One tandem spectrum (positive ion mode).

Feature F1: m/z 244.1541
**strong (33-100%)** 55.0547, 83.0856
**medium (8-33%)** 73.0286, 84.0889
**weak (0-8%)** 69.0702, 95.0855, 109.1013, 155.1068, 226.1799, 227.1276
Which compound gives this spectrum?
The ion is C12H22NO4+. Eluted at 4.7 min.
Assigned peaks: 227.1276: C12H19O4+ (NH3 lost); 155.1068: C9H15O2+ (C3H7NO2 lost); 109.1013: C8H13+; 95.0855: C7H11+; 83.0856: C6H11+; 73.0286: C3H5O2+; 69.0702: C5H9+; 55.0547: C4H7+

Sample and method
Sample: blank injection
